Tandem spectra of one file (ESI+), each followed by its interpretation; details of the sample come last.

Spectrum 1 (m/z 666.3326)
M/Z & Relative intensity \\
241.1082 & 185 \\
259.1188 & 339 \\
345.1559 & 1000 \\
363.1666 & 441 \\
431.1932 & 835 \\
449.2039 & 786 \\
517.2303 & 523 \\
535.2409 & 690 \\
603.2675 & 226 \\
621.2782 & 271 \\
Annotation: Composition C30H52NO15+; not identified further. Class: Carboxylic acids and derivatives. Eluted at 70.1 min.
Annotated peaks: m/z 241.1082 C12H17O5+ | m/z 259.1188 C12H19O6+ | m/z 345.1559 C16H25O8+ | m/z 363.1666 C16H27O9+ | m/z 431.1932 C20H31O10+ | m/z 449.2039 C20H33O11+ | m/z 603.2675 C28H43O14+ (loss of C2H9NO) | m/z 621.2782 C28H45O15+ (loss of C2H7N)

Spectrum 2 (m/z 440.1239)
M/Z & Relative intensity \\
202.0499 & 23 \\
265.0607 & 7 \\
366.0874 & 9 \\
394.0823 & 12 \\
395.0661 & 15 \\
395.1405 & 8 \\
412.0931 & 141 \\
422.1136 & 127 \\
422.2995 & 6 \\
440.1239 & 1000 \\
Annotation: Ion C25H18N3O5+, likely [M+H]+ of C25H17N3O5; structure open. Eluted at 50.3 min.
Annotated peaks: m/z 202.0499 C11H8NO3+ | m/z 265.0607 C15H9N2O3+ | m/z 366.0874 C22H12N3O3+ (loss of C3H6O2) | m/z 394.0823 C23H12N3O4+ (loss of C2H6O) | m/z 412.0931 C23H14N3O5+ (loss of C2H4) | m/z 422.1136 C25H16N3O4+ (loss of H2O) | m/z 440.1239 C25H18N3O5+ (precursor)

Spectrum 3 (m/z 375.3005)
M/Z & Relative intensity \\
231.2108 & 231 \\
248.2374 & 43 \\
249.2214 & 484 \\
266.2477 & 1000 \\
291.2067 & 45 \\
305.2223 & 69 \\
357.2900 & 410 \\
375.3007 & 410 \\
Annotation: Composition C23H39N2O2+; not identified further. Eluted at 68.9 min.
Annotated peaks: m/z 231.2108 C17H27+ | m/z 248.2374 C17H30N+ | m/z 249.2214 C17H29O+ | m/z 266.2477 C17H32NO+ | m/z 291.2067 C17H27N2O2+ (loss of C6H12) | m/z 305.2223 C18H29N2O2+ (loss of C5H10) | m/z 357.2900 C23H37N2O+ (loss of H2O) | m/z 375.3007 C23H39N2O2+ (precursor)

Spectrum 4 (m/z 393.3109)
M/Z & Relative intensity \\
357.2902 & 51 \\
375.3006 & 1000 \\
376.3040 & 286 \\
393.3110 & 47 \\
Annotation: Composition C23H41N2O3+; not identified further. Eluted at 68.8 min.
Annotated peaks: m/z 357.2902 C23H37N2O+ (loss of 2 H2O) | m/z 375.3006 C23H39N2O2+ (loss of H2O) | m/z 393.3110 C23H41N2O3+ (precursor)

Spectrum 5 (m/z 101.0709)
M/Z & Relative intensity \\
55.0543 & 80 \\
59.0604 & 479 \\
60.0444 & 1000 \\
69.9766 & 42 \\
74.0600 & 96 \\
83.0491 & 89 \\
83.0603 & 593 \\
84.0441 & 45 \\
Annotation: Ion formula probably C4H9N2O+. Eluted at 91.0 min.
Annotated peaks: m/z 59.0604 C2H7N2+ (loss of C2H2O) | m/z 60.0444 C2H6NO+ (loss of C2H3N) | m/z 74.0600 C3H8NO+ (loss of HCN) | m/z 83.0603 C4H7N2+ (loss of H2O) | m/z 84.0441 C4H6NO+ (loss of NH3)

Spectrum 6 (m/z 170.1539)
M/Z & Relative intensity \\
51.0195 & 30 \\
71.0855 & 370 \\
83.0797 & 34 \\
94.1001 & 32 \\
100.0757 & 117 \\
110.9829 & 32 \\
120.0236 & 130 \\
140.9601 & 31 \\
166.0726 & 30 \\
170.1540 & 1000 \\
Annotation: Composition C10H20NO+; not identified further. Possibly formed in the source. Eluted at 46.3 min.
Annotated peaks: m/z 71.0855 C5H11+ (loss of C5H9NO) | m/z 100.0757 C5H10NO+ (loss of C5H10) | m/z 170.1540 C10H20NO+ (precursor)

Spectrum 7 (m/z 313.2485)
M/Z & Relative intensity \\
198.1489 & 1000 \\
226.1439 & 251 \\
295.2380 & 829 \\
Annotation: Ion C17H33N2O3+, likely [M+H]+ of C17H32N2O3; structure open. Eluted at 50.4 min.
Annotated peaks: m/z 198.1489 C11H20NO2+ | m/z 226.1439 C12H20NO3+ (loss of C5H13N) | m/z 295.2380 C17H31N2O2+ (loss of H2O)

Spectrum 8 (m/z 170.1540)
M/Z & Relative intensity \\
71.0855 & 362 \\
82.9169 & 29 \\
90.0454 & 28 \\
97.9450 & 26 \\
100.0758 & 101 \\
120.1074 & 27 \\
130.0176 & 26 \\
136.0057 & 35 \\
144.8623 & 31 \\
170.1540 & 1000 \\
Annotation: Composition C10H20NO+; not identified further. Possibly formed in the source. Eluted at 64.4 min.
Annotated peaks: m/z 71.0855 C5H11+ (loss of C5H9NO) | m/z 100.0758 C5H10NO+ (loss of C5H10) | m/z 170.1540 C10H20NO+ (precursor)

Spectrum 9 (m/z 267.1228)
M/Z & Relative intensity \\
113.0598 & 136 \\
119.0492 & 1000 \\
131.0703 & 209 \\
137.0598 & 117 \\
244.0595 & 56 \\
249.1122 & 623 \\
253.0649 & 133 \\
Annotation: Composition C14H19O5+; not identified further. Class: Benzene and substituted derivatives. Eluted at 74.0 min.
Annotated peaks: m/z 113.0598 C6H9O2+ | m/z 119.0492 C8H7O+ | m/z 131.0703 C6H11O3+ | m/z 137.0598 C8H9O2+ | m/z 249.1122 C14H17O4+ (loss of H2O)

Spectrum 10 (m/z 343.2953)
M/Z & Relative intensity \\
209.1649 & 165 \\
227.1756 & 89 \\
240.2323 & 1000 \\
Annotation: Composition C19H39N2O3+; not identified further. Class: Carboxylic acids and derivatives. Eluted at 67.6 min.
Annotated peaks: m/z 227.1756 C12H23N2O2+ | m/z 240.2323 C15H30NO+

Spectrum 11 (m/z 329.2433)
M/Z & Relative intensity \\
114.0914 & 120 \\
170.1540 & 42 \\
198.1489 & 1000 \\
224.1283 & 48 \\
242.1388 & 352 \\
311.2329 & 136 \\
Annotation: Ion C17H33N2O4+, likely [M+H]+ of C17H32N2O4; structure open. Class: Fatty Acyls. Eluted at 47.7 min.
Annotated peaks: m/z 114.0914 C6H12NO+ | m/z 170.1540 C10H20NO+ | m/z 198.1489 C11H20NO2+ | m/z 242.1388 C12H20NO4+ (loss of C5H13N) | m/z 311.2329 C17H31N2O3+ (loss of H2O)
Candidates for C17H32N2O4 [M+H]+, with the chance of each: 21% CCCCCNC(=O)CCCCC(=O)NCCCCCC(=O)O (in silico) | 79% none of these

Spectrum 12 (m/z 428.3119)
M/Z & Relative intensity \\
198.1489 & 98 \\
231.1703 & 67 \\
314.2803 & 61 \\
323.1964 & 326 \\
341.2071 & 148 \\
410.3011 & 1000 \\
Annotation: Ion C22H42N3O5+, likely [M+H]+ of C22H41N3O5; structure open. Eluted at 49.5 min.
Annotated peaks: m/z 198.1489 C11H20NO2+ | m/z 231.1703 C11H23N2O3+ | m/z 314.2803 C17H36N3O2+ | m/z 341.2071 C17H29N2O5+ (loss of C5H13N) | m/z 410.3011 C22H40N3O4+ (loss of H2O)

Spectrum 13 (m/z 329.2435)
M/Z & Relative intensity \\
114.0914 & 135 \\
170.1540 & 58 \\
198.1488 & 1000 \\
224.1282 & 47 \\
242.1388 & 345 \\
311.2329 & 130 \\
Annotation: Ion C17H33N2O4+, likely [M+H]+ of C17H32N2O4; structure open. Class: Fatty Acyls. Eluted at 48.3 min.
Annotated peaks: m/z 114.0914 C6H12NO+ | m/z 170.1540 C10H20NO+ | m/z 198.1488 C11H20NO2+ | m/z 242.1388 C12H20NO4+ (loss of C5H13N) | m/z 311.2329 C17H31N2O3+ (loss of H2O)
Candidates for C17H32N2O4 [M+H]+, with the chance of each: 21% CCCCCNC(=O)CCCCC(=O)NCCCCCC(=O)O (in silico) | 79% none of these

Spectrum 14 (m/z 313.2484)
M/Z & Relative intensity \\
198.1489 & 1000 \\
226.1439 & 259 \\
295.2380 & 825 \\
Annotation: Ion C17H33N2O3+, likely [M+H]+ of C17H32N2O3; structure open. Eluted at 51.0 min.
Annotated peaks: m/z 198.1489 C11H20NO2+ | m/z 226.1439 C12H20NO3+ (loss of C5H13N) | m/z 295.2380 C17H31N2O2+ (loss of H2O)

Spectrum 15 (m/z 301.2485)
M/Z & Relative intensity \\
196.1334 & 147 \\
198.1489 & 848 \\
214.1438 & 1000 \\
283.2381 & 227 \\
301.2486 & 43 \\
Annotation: Ion C16H33N2O3+, likely [M+H]+ of C16H32N2O3; structure open. Eluted at 44.8 min.
Annotated peaks: m/z 198.1489 C11H20NO2+ | m/z 214.1438 C11H20NO3+ (loss of C5H13N) | m/z 283.2381 C16H31N2O2+ (loss of H2O) | m/z 301.2486 C16H33N2O3+ (precursor)

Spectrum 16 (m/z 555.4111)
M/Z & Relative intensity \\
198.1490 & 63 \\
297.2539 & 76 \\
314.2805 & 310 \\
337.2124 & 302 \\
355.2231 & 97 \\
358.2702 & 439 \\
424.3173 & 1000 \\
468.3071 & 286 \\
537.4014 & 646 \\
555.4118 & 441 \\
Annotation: Ion C29H55N4O6+, likely [M+H]+ of C29H54N4O6; structure open. Eluted at 52.8 min.
Annotated peaks: m/z 198.1490 C11H20NO2+ | m/z 297.2539 C17H33N2O2+ | m/z 314.2805 C17H36N3O2+ | m/z 337.2124 C18H29N2O4+ | m/z 355.2231 C18H31N2O5+ | m/z 358.2702 C18H36N3O4+ | m/z 424.3173 C23H42N3O4+ | m/z 468.3071 C24H42N3O6+ (loss of C5H13N) | m/z 537.4014 C29H53N4O5+ (loss of H2O) | m/z 555.4118 C29H55N4O6+ (precursor)

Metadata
Source given for the study: environmental samples
Acquired on: LTQ Orbitrap Velos Pro
Preparation in this study: Filtered stream water, nano-HPLC on in-house C18 column (ACN/water/formic acid gradient), LTQ Orbitrap Velos Pro, positive ESI, data-dependent top 5 CID MS2.
Time: day 7
Microcosm type: abiotic
Setting: Alex Branch stream
Health: hydraulic fracturing impacted
Material: stream water
Treatment: DBNPA biocide
Dataset: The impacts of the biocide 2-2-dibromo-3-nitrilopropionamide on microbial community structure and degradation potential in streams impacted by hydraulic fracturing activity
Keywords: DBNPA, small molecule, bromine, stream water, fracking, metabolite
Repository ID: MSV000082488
